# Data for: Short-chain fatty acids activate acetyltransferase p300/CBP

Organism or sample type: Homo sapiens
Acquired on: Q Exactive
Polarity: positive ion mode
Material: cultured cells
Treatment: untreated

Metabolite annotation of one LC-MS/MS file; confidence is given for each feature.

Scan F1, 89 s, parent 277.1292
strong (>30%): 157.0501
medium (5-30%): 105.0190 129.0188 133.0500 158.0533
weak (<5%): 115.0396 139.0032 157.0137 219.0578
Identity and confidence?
Triethyl citrate, C12H20O7, [M+H]+, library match (level 2). SMILES C(=O)(CC(O)(CC(=O)OCC)C(=O)OCC)OCC. Belongs to Organic acids and derivatives > Carboxylic acids and derivatives.
Peak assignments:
  105.0190 C3H5O4+
  115.0396 C5H7O3+
  129.0188 C5H5O4+
  133.0500 C5H9O4+

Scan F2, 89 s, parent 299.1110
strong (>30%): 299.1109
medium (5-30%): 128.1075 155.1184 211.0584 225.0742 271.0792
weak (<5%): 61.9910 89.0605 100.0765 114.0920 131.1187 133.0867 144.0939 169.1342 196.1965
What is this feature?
[M+Na]+ of C12H20O7: Triethyl citrate, CCOC(=O)CC(O)(CC(=O)OCC)C(=O)OCC, or an isomer much like it. Class: Carboxylic acids and derivatives.
Peak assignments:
  89.0605 C4H9O2+
  133.0867 C6H13O3+
  211.0584 C8H12NaO5+ (loss of C4H8O2)
  225.0742 C9H14NaO5+ (loss of C3H6O2)
  271.0792 C10H16NaO7+ (loss of C2H4)
  299.1109 C12H20NaO7+ precursor
Structure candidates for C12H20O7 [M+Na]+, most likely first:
  Triethyl citrate, CCOC(=O)CC(O)(CC(=O)OCC)C(=O)OCC, p=0.39
  other, p=0.61

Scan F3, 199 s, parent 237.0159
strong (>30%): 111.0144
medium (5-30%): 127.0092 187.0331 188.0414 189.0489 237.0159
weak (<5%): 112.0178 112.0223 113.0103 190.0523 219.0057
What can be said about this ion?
Ion C10H9N2OS2+, likely [M+H]+ of C10H8N2OS2; structure open. Class: Pyridines and derivatives.
Peak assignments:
  111.0144 C5H5NS+•
  112.0223 C5H6NS+
  127.0092 C5H5NOS+•
  187.0331 C10H7N2S+ (loss of H2OS)
  189.0489 C10H9N2S+ (loss of OS)
  237.0159 C10H9N2OS2+ precursor
Structure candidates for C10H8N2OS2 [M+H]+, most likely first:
  2-pyridin-2-ylsulfinylsulfanylpyridine, [O-][S+](Sc1ccccn1)c1ccccn1, p=0.43
  1-oxido-2-(pyridin-2-yldisulfanyl)pyridin-1-ium, [O-][n+]1ccccc1SSc1ccccn1, p=0.07
  4-pyridin-4-ylsulfinylsulfanylpyridine, O=S(Sc1ccncc1)c1ccncc1, p=0.04
  other, p=0.46

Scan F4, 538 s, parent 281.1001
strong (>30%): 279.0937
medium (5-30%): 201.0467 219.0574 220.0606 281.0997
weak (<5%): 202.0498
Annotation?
Not annotated.

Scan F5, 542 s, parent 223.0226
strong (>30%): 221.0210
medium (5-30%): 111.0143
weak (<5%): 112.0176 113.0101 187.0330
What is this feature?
Unassigned.

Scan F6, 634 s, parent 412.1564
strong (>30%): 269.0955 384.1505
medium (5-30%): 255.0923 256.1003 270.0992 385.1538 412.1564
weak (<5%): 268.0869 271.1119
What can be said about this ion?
Not annotated.
